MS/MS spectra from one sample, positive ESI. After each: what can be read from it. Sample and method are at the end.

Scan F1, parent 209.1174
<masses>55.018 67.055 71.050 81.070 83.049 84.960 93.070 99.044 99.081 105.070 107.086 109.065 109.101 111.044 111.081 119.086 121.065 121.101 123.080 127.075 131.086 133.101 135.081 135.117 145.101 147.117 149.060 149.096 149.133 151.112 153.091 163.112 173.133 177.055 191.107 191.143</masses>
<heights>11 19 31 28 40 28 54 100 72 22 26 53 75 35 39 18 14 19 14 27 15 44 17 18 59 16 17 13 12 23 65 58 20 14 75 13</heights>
<annotation>"C3H3O+ loss of C9H14O2" "C5H7+ loss of C7H10O3" "C4H7O+ loss of C8H10O2" "C6H9+ loss of C6H8O3" "C5H7O+ loss of C7H10O2" "" "C7H9+ loss of C5H8O3" "C5H7O2+ loss of C7H10O" "C6H11O+ loss of C6H6O2" "C8H9+ loss of C4H8O3" "C8H11+ loss of C4H6O3" "C7H9O+ loss of C5H8O2" "C8H13+ loss of C4H4O3" "C6H7O2+ loss of C6H10O" "C7H11O+ loss of C5H6O2" "C9H11+ loss of C3H6O3" "C8H9O+ loss of C4H8O2" "" "C8H11O+ loss of C4H6O2" "C7H11O2+ loss of C5H6O" "C10H11+ loss of C2H6O3" "C10H13+ loss of C2H4O3" "C9H11O+ loss of C3H6O2" "C10H15+ loss of C2H2O3" "C11H13+ loss of CH2O2 + H2O" "C11H15+ loss of CH2O3" "C9H9O2+ loss of C3H8O" "C10H13O+ loss of C2H4O2" "" "C10H15O+ loss of C2H2O2" "C9H13O2+ loss of C3H4O" "C11H15O+ loss of CH2O2" "" "" "C12H15O2+ loss of H2O" ""</annotation>
Interpretation: Ion formula C12H17O3+; adduct and structure open. Confidence 0.99. RT = 3.0 min

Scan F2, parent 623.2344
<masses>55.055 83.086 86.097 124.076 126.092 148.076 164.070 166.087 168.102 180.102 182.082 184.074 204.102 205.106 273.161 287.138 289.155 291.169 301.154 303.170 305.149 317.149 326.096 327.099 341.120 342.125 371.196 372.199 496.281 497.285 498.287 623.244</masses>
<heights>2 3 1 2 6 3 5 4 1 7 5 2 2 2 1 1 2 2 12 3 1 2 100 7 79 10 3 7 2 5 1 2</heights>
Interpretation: Not annotated. RT = 3.6 min

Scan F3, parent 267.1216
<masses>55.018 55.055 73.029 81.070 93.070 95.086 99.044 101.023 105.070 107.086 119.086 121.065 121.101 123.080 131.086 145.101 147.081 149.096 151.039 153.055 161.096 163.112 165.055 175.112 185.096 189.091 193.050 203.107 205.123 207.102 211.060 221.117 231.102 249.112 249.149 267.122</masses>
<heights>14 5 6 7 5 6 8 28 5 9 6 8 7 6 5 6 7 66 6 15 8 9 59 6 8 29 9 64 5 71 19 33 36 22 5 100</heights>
<annotation>"C3H3O+" "C4H7+" "C3H5O2+ loss of C11H14O3" "C6H9+ loss of C8H10O5" "C7H9+ loss of C7H10O5" "C7H11+ loss of C7H8O5" "C5H7O2+ loss of C9H12O3" "C4H5O3+ loss of C10H14O2" "C8H9+ loss of C6H10O5" "C8H11+ loss of C6H8O5" "C9H11+ loss of C5H8O5" "C8H9O+ loss of C6H10O4" "" "C8H11O+ loss of C6H8O4" "C10H11+ loss of C4H8O5" "C11H13+ loss of C3H6O5" "C10H11O+ loss of C4H8O4" "C10H13O+ loss of C4H6O4" "C8H7O3+ loss of C6H12O2" "C8H9O3+ loss of C6H10O2" "C11H13O+ loss of C3H6O4" "C11H15O+ loss of C3H4O4" "C9H9O3+ loss of C5H10O2" "C12H15O+ loss of C2H4O4" "C13H13O+ loss of CH6O4" "C12H13O2+ loss of C2H6O3" "C10H9O4+ loss of C4H10O" "C13H15O2+ loss of CH2O2 + H2O" "C13H17O2+ loss of CH2O3" "C12H15O3+ loss of C2H4O2" "C10H11O5+ loss of C4H8" "C13H17O3+ loss of CH2O2" "C14H15O3+ loss of 2 H2O" "C14H17O4+ loss of H2O" "" "C14H19O5+ precursor"</annotation>
Interpretation: Tentative composition C14H19O5+. Confidence 0.79. RT = 3.0 min

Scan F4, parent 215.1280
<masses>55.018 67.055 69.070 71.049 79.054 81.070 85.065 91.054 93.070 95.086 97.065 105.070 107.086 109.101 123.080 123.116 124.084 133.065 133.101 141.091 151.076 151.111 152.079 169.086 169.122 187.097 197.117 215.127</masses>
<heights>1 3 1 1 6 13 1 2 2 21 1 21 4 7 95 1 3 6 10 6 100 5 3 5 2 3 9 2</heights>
<annotation>"" "" "" "" "C6H7+ loss of C5H12O4" "C6H9+ loss of C5H10O4" "" "" "" "C7H11+ loss of C4H8O4" "" "C8H9+ loss of C3H10O4" "C8H11+ loss of C3H8O4" "C8H13+ loss of C3H6O4" "C8H11O+ loss of C3H8O3" "" "" "C9H9O+ loss of C2H10O3" "C10H13+ loss of CH6O4" "C8H13O2+ loss of C3H6O2" "C9H11O2+ loss of C2H8O2" "C10H15O+ loss of CH2O2 + H2O" "" "C9H13O3+ loss of C2H6O" "" "" "C11H17O3+ loss of H2O" "C11H19O4+ precursor"</annotation>
Interpretation: Ion formula C11H19O4+; adduct and structure open. Confidence 1.00. RT = 3.5 min

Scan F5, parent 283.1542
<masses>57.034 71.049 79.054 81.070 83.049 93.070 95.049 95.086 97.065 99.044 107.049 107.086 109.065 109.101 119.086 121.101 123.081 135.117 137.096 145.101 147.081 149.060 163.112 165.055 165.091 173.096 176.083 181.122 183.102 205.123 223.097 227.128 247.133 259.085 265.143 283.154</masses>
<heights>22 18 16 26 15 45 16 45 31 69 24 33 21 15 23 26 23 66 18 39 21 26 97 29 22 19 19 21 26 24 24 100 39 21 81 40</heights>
<annotation>"C3H5O+" "C4H7O+" "C6H7+" "C6H9+" "C5H7O+" "C7H9+ loss of C8H14O5" "C6H7O+ loss of C9H16O4" "C7H11+ loss of C8H12O5" "C6H9O+ loss of C9H14O4" "C5H7O2+ loss of C10H16O3" "C7H7O+ loss of C8H16O4" "C8H11+ loss of C7H12O5" "C7H9O+ loss of C8H14O4" "C8H13+ loss of C7H10O5" "C9H11+ loss of C6H12O5" "" "C8H11O+ loss of C7H12O4" "C10H15+ loss of C5H8O5" "C9H13O+ loss of C6H10O4" "C11H13+ loss of C4H10O5" "C10H11O+ loss of C5H12O4" "C9H9O2+ loss of C6H14O3" "C11H15O+ loss of C4H8O4" "C9H9O3+ loss of C6H14O2" "C10H13O2+ loss of C5H10O3" "C12H13O+ loss of C3H10O4" "C11H12O2+•" "C11H17O2+ loss of C4H6O3" "C10H15O3+ loss of C5H8O2" "C13H17O2+ loss of C2H6O3" "C12H15O4+ loss of C3H8O" "C12H19O4+ loss of C3H4O" "C15H19O3+ loss of 2 H2O" "" "C15H21O4+ loss of H2O" "C15H23O5+ precursor"</annotation>
Interpretation: Ion formula C15H23O5+; adduct and structure open. Confidence 1.00. RT = 3.1 min

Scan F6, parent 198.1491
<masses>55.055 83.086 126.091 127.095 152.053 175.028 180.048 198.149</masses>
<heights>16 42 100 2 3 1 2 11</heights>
<annotation>"C4H7+ loss of C7H13NO2" "C6H11+ loss of C5H9NO2" "C7H12NO+ loss of C4H8O" "" "" "" "" "C11H20NO2+ precursor"</annotation>
Interpretation: Ion formula C11H20NO2+; adduct and structure open. Confidence 1.00. RT = 3.0 min

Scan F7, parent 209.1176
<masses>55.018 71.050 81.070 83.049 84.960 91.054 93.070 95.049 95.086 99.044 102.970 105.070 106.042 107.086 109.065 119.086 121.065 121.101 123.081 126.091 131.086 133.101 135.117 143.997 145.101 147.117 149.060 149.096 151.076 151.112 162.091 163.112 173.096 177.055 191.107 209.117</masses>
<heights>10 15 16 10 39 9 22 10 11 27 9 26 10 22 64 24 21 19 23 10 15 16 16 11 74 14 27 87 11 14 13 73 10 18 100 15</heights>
<annotation>"C3H3O+ loss of C9H14O2" "C4H7O+ loss of C8H10O2" "C6H9+ loss of C6H8O3" "C5H7O+ loss of C7H10O2" "" "C7H7+ loss of C5H10O3" "C7H9+ loss of C5H8O3" "C6H7O+ loss of C6H10O2" "C7H11+ loss of C5H6O3" "C5H7O2+ loss of C7H10O" "" "C8H9+ loss of C4H8O3" "C7H6O+•" "C8H11+ loss of C4H6O3" "C7H9O+ loss of C5H8O2" "C9H11+ loss of C3H6O3" "C8H9O+ loss of C4H8O2" "" "C8H11O+ loss of C4H6O2" "" "C10H11+ loss of C2H6O3" "C10H13+ loss of C2H4O3" "C10H15+ loss of C2H2O3" "" "C11H13+ loss of CH2O2 + H2O" "C11H15+ loss of CH2O3" "C9H9O2+ loss of C3H8O" "C10H13O+ loss of C2H4O2" "C9H11O2+ loss of C3H6O" "C10H15O+ loss of C2H2O2" "" "C11H15O+ loss of CH2O2" "C12H13O+ loss of 2 H2O" "" "C12H15O2+ loss of H2O" "C12H17O3+ precursor"</annotation>
Interpretation: Ion formula C12H17O3+; adduct and structure open. Confidence 1.00. RT = 2.9 min

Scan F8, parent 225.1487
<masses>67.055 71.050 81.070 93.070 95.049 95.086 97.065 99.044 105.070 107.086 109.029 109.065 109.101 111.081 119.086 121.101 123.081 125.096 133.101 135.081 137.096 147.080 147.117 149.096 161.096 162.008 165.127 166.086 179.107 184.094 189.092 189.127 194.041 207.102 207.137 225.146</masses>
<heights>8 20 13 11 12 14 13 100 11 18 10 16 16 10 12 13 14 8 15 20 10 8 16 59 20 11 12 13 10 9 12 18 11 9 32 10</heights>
<annotation>"C5H7+ loss of C8H14O3" "C4H7O+ loss of C9H14O2" "C6H9+ loss of C7H12O3" "C7H9+ loss of C6H12O3" "C6H7O+ loss of C7H14O2" "C7H11+ loss of C6H10O3" "C6H9O+ loss of C7H12O2" "C5H7O2+ loss of C8H14O" "C8H9+ loss of C5H12O3" "C8H11+ loss of C5H10O3" "C6H5O2+ loss of C7H16O" "C7H9O+ loss of C6H12O2" "C8H13+ loss of C5H8O3" "C7H11O+ loss of C6H10O2" "C9H11+ loss of C4H10O3" "" "C8H11O+ loss of C5H10O2" "C8H13O+ loss of C5H8O2" "C10H13+ loss of C3H8O3" "C9H11O+ loss of C4H10O2" "C9H13O+ loss of C4H8O2" "C10H11O+ loss of C3H10O2" "C11H15+ loss of C2H6O3" "C10H13O+ loss of C3H8O2" "C11H13O+ loss of C2H8O2" "" "C11H17O+ loss of C2H4O2" "" "C11H15O2+ loss of C2H6O" "" "" "C13H17O+ loss of 2 H2O" "" "" "C13H19O2+ loss of H2O" "C13H21O3+ precursor"</annotation>
Interpretation: Ion formula C13H21O3+; adduct and structure open. Confidence 1.00. RT = 3.0 min

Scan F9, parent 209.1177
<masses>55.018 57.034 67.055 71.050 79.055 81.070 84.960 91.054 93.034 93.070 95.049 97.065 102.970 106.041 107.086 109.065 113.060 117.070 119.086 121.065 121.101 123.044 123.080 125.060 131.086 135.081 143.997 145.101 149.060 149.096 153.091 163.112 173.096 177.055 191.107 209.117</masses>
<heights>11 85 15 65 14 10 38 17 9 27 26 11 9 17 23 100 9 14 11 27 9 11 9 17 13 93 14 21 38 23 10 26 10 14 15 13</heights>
<annotation>"C3H3O+ loss of C9H14O2" "C3H5O+ loss of C9H12O2" "C5H7+ loss of C7H10O3" "C4H7O+ loss of C8H10O2" "C6H7+ loss of C6H10O3" "C6H9+ loss of C6H8O3" "" "C7H7+ loss of C5H10O3" "C6H5O+ loss of C6H12O2" "C7H9+ loss of C5H8O3" "C6H7O+ loss of C6H10O2" "C6H9O+ loss of C6H8O2" "" "C7H6O+•" "C8H11+ loss of C4H6O3" "C7H9O+ loss of C5H8O2" "C6H9O2+ loss of C6H8O" "C9H9+ loss of C3H8O3" "C9H11+ loss of C3H6O3" "C8H9O+ loss of C4H8O2" "" "C7H7O2+ loss of C5H10O" "C8H11O+ loss of C4H6O2" "C7H9O2+ loss of C5H8O" "C10H11+ loss of C2H6O3" "C9H11O+ loss of C3H6O2" "" "C11H13+ loss of CH2O2 + H2O" "C9H9O2+ loss of C3H8O" "C10H13O+ loss of C2H4O2" "C9H13O2+ loss of C3H4O" "C11H15O+ loss of CH2O2" "C12H13O+ loss of 2 H2O" "" "C12H15O2+ loss of H2O" "C12H17O3+ precursor"</annotation>
Interpretation: Ion formula C12H17O3+; adduct and structure open. Confidence 0.99. RT = 3.6 min

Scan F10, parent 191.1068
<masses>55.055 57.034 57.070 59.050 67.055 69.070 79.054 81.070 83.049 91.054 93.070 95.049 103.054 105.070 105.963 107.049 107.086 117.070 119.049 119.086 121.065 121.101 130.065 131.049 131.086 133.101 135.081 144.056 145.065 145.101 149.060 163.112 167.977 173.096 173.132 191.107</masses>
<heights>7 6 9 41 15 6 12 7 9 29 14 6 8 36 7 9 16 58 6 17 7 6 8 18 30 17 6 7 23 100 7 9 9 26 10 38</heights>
<annotation>"C4H7+ loss of C8H8O2" "C3H5O+ loss of C9H10O" "C4H9+ loss of C8H6O2" "C3H7O+ loss of C9H8O" "C5H7+ loss of C7H8O2" "C5H9+ loss of C7H6O2" "C6H7+ loss of C6H8O2" "C6H9+ loss of C6H6O2" "C5H7O+ loss of C7H8O" "C7H7+ loss of C5H8O2" "C7H9+ loss of C5H6O2" "C6H7O+ loss of C6H8O" "C8H7+ loss of C4H8O2" "C8H9+ loss of C4H6O2" "" "C7H7O+ loss of C5H8O" "C8H11+ loss of C4H4O2" "C9H9+ loss of C3H6O2" "C8H7O+ loss of C4H8O" "C9H11+ loss of C3H4O2" "C8H9O+ loss of C4H6O" "" "" "C9H7O+ loss of C3H8O" "C10H11+ loss of C2H4O2" "C10H13+ loss of C2H2O2" "C9H11O+ loss of C3H4O" "" "C10H9O+ loss of C2H6O" "C11H13+ loss of CH2O2" "C9H9O2+ loss of C3H6" "C11H15O+ loss of CO" "" "C12H13O+ loss of H2O" "" "C12H15O2+ precursor"</annotation>
Interpretation: Ion formula C12H15O2+; adduct and structure open. Confidence 1.00. RT = 3.4 min

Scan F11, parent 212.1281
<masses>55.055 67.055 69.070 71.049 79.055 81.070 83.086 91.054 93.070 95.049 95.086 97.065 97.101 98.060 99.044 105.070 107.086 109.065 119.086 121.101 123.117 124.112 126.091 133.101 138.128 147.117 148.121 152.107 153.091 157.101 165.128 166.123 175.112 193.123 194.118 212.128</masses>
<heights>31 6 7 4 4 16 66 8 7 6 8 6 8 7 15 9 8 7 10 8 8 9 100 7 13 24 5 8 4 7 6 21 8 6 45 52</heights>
<annotation>"C4H7+ loss of C7H11NO3" "C5H7+ loss of C6H11NO3" "C5H9+ loss of C6H9NO3" "C4H7O+ loss of C7H11NO2" "C6H7+ loss of C5H11NO3" "C6H9+ loss of C5H9NO3" "C6H11+ loss of C5H7NO3" "C7H7+ loss of C4H11NO3" "C7H9+ loss of C4H9NO3" "C6H7O+ loss of C5H11NO2" "C7H11+ loss of C4H7NO3" "C6H9O+ loss of C5H9NO2" "C7H13+ loss of C4H5NO3" "C5H8NO+ loss of C6H10O2" "C5H7O2+ loss of C6H11NO" "C8H9+ loss of C3H9NO3" "C8H11+ loss of C3H7NO3" "C7H9O+ loss of C4H9NO2" "C9H11+ loss of C2H7NO3" "" "C9H15+ loss of C2H3NO3" "C8H14N+ loss of C3H4O3" "C7H12NO+ loss of C4H6O2" "C10H13+ loss of CH5NO3" "C9H16N+ loss of C2H2O3" "" "" "C9H14NO+ loss of C2H4O2" "C9H13O2+ loss of C2H5NO" "" "" "C10H16NO+ loss of CH2O2" "" "" "C11H16NO2+ loss of H2O" "C11H18NO3+ precursor"</annotation>
Interpretation: Ion formula C11H18NO3+; adduct and structure open. Confidence 1.00. RT = 2.8 min

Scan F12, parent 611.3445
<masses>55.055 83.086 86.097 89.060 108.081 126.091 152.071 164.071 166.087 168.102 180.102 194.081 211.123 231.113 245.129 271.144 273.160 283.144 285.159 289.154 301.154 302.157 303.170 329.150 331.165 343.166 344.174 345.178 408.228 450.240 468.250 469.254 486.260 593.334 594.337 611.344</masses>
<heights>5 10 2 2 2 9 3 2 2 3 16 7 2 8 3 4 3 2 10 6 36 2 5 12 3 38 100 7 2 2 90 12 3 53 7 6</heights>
<annotation>"C4H7+" "C6H11+" "" "" "" "C7H12NO+" "" "" "" "" "C10H14NO2+" "C10H12NO3+" "" "C13H15N2O2+" "" "" "" "" "C17H21N2O2+" "C16H21N2O3+" "C17H21N2O3+" "" "C17H23N2O3+" "C18H21N2O4+" "" "C19H23N2O4+" "" "" "" "" "C26H34N3O5+ loss of C7H13NO2" "" "" "C33H45N4O6+ loss of H2O" "" "C33H47N4O7+ precursor"</annotation>
Interpretation: Likely formula C33H46N4O7 ([M+H]+, ion C33H47N4O7+). Class: Tetrapyrroles and derivatives. Confidence 0.97. RT = 3.1 min

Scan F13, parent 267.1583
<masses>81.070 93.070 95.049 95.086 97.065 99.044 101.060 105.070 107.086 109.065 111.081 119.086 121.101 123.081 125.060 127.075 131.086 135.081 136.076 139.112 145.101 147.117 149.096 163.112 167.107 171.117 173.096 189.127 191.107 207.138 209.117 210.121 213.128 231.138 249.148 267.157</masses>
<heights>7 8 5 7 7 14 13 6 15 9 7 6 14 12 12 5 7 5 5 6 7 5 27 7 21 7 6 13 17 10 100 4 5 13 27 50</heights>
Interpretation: No confident match or formula. RT = 2.6 min

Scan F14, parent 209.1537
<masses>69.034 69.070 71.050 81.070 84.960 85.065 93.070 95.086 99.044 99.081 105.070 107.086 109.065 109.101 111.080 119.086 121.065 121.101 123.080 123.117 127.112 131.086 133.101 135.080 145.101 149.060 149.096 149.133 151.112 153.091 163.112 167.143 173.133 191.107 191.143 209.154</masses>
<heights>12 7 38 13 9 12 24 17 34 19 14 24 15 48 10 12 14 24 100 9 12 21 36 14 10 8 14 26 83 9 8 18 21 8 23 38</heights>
<annotation>"C4H5O+ loss of C9H16O" "C5H9+ loss of C8H12O2" "C4H7O+ loss of C9H14O" "C6H9+ loss of C7H12O2" "" "C5H9O+ loss of C8H12O" "C7H9+ loss of C6H12O2" "C7H11+ loss of C6H10O2" "C5H7O2+ loss of C8H14" "C6H11O+ loss of C7H10O" "C8H9+ loss of C5H12O2" "C8H11+ loss of C5H10O2" "C7H9O+ loss of C6H12O" "C8H13+ loss of C5H8O2" "C7H11O+ loss of C6H10O" "C9H11+ loss of C4H10O2" "C8H9O+ loss of C5H12O" "" "C8H11O+ loss of C5H10O" "C9H15+ loss of C4H6O2" "C8H15O+ loss of C5H6O" "C10H11+ loss of C3H10O2" "C10H13+ loss of C3H8O2" "C9H11O+ loss of C4H10O" "C11H13+ loss of C2H8O2" "" "C10H13O+ loss of C3H8O" "C11H17+ loss of C2H4O2" "C10H15O+ loss of C3H6O" "C9H13O2+ loss of C4H8" "C11H15O+ loss of C2H6O" "C11H19O+ loss of C2H2O" "C13H17+ loss of 2 H2O" "" "C13H19O+ loss of H2O" "C13H21O2+ precursor"</annotation>
Interpretation: Ion formula C13H21O2+; adduct and structure open. Confidence 1.00. RT = 2.5 min

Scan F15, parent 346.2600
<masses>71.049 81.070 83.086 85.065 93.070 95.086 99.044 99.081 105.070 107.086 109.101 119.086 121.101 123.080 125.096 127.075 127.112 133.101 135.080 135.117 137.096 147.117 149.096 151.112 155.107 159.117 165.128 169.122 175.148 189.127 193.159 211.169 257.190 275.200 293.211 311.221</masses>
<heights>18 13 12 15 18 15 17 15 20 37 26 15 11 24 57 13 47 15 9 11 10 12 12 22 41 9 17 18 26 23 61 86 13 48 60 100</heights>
<annotation>"C4H7O+" "C6H9+" "C6H11+" "C5H9O+" "C7H9+" "C7H11+" "C5H7O2+" "C6H11O+" "C8H9+" "C8H11+" "C8H13+" "C9H11+" "" "C8H11O+" "C8H13O+" "C7H11O2+" "C8H15O+" "C10H13+" "C9H11O+" "C10H15+" "C9H13O+" "C11H15+ loss of C7H21NO5" "C10H13O+ loss of C8H23NO4" "C10H15O+ loss of C8H21NO4" "C9H15O2+ loss of C9H21NO3" "C12H15+ loss of C6H21NO5" "C11H17O+ loss of C7H19NO4" "C10H17O2+ loss of C8H19NO3" "C13H19+ loss of C5H17NO5" "C13H17O+ loss of C5H19NO4" "" "C13H23O2+ loss of C5H13NO3" "C18H25O+ loss of H11NO4" "C18H27O2+ loss of H9NO3" "C18H29O3+ loss of 2 H2O + NH3" "C18H31O4+ loss of H2O + NH3"</annotation>
Interpretation: Likely formula C18H32O5 ([M+NH4]+, ion C18H36NO5+). Confidence 0.91. RT = 3.4 min

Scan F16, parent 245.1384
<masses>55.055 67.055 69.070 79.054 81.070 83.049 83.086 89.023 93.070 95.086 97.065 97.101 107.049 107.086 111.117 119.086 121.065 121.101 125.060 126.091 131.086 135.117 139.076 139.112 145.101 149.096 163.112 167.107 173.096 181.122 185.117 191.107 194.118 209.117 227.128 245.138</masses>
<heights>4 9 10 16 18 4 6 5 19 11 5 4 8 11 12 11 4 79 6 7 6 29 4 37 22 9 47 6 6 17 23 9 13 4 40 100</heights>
<annotation>"C4H7+ loss of C8H14O5" "C5H7+ loss of C7H14O5" "C5H9+ loss of C7H12O5" "C6H7+ loss of C6H14O5" "C6H9+ loss of C6H12O5" "C5H7O+ loss of C7H14O4" "C6H11+ loss of C6H10O5" "C3H5O3+ loss of C9H16O2" "C7H9+ loss of C5H12O5" "C7H11+ loss of C5H10O5" "C6H9O+ loss of C6H12O4" "C7H13+ loss of C5H8O5" "C7H7O+ loss of C5H14O4" "C8H11+ loss of C4H10O5" "C8H15+ loss of C4H6O5" "C9H11+ loss of C3H10O5" "C8H9O+ loss of C4H12O4" "" "C7H9O2+ loss of C5H12O3" "" "C10H11+ loss of C2H10O5" "C10H15+ loss of C2H6O5" "C8H11O2+ loss of C4H10O3" "C9H15O+ loss of C3H6O4" "C11H13+ loss of CH8O5" "C10H13O+ loss of C2H8O4" "C11H15O+ loss of CH6O4" "C10H15O2+ loss of C2H6O3" "C12H13O+ loss of H8O4" "C11H17O2+ loss of CH2O2 + H2O" "C10H17O3+ loss of C2H4O2" "C12H15O2+ loss of 3 H2O" "" "C12H17O3+ loss of 2 H2O" "C12H19O4+ loss of H2O" "C12H21O5+ precursor"</annotation>
Interpretation: Likely formula C12H20O5 ([M+H]+, ion C12H21O5+). Confidence 0.93. RT = 2.8 min.
Candidates for C12H20O5 [M+H]+, with the chance of each: Pandangolide 1a, CC1CCCCCC(O)C(=O)C(O)CC(=O)O1 0.09; 6-[5-(carboxymethyl)oxolan-2-yl]hexanoic acid, O=C(O)CCCCCC1CCC(CC(=O)O)O1 0.05; O=C(O)CCCCCCCC1OC(=O)CC1O 0.03; something else 0.83

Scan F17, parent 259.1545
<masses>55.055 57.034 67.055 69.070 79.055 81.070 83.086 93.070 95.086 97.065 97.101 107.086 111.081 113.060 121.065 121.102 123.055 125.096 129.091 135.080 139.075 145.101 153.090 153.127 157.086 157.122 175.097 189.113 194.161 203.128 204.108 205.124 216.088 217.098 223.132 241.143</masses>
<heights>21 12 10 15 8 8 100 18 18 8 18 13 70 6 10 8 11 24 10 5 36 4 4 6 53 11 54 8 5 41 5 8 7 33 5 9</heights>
<annotation>"C4H7+" "C3H5O+" "C5H7+ loss of C8H16O5" "C5H9+ loss of C8H14O5" "C6H7+ loss of C7H16O5" "C6H9+ loss of C7H14O5" "C6H11+ loss of C7H12O5" "C7H9+ loss of C6H14O5" "C7H11+ loss of C6H12O5" "C6H9O+ loss of C7H14O4" "C7H13+ loss of C6H10O5" "C8H11+ loss of C5H12O5" "C7H11O+ loss of C6H12O4" "C6H9O2+ loss of C7H14O3" "C8H9O+ loss of C5H14O4" "" "" "C8H13O+ loss of C5H10O4" "C7H13O2+ loss of C6H10O3" "C9H11O+ loss of C4H12O4" "C8H11O2+ loss of C5H12O3" "C11H13+ loss of C2H10O5" "C9H13O2+ loss of C4H10O3" "C10H17O+ loss of C3H6O4" "C8H13O3+ loss of C5H10O2" "C9H17O2+ loss of C4H6O3" "C8H15O4+ loss of C5H8O" "C9H17O4+ loss of C4H6O" "" "C10H19O4+ loss of C3H4O" "" "C13H17O2+ loss of 3 H2O" "" "" "C13H19O3+ loss of 2 H2O" "C13H21O4+ loss of H2O"</annotation>
Interpretation: Likely formula C13H22O5 ([M+H]+, ion C13H23O5+). Confidence 0.91. RT = 3.2 min

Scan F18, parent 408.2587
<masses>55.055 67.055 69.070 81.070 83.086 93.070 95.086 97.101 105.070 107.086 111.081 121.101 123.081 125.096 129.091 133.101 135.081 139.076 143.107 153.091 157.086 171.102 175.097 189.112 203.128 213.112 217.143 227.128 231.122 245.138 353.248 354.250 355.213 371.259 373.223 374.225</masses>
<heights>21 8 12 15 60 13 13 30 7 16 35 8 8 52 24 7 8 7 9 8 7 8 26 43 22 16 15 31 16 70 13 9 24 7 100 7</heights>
<annotation>"C4H7+" "C5H7+" "C5H9+" "C6H9+" "C6H11+" "C7H9+" "C7H11+" "C7H13+" "C8H9+" "C8H11+" "C7H11O+" "" "C8H11O+" "C8H13O+" "C7H13O2+" "C10H13+" "C9H11O+" "C8H11O2+" "C8H15O2+" "C9H13O2+" "C8H13O3+" "C9H15O3+" "C8H15O4+" "C9H17O4+" "C10H19O4+" "C11H17O4+ loss of C8H21NO4" "C11H21O4+ loss of C8H17NO4" "" "C11H19O5+ loss of C8H19NO3" "C12H21O5+ loss of C7H17NO3" "" "C16H36NO7+ loss of C3H2O" "C19H31O6+ loss of 2 H2O + NH3" "" "C19H33O7+ loss of H2O + NH3" ""</annotation>
Interpretation: Likely formula C19H34O8 ([M+NH4]+, ion C19H38NO8+). Confidence 0.98. RT = 3.6 min

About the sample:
Sample origin: Homo sapiens
Instrument: Q Exactive
Preparation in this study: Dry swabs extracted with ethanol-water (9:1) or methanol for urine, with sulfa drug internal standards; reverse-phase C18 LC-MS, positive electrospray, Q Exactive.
Material: feces
Extract: ethanol-water (9:1)
Clinical group: healthy
Method: C18 positive ESI, Q Exactive
Project: Amerindians UrbanizationGradient
MassIVE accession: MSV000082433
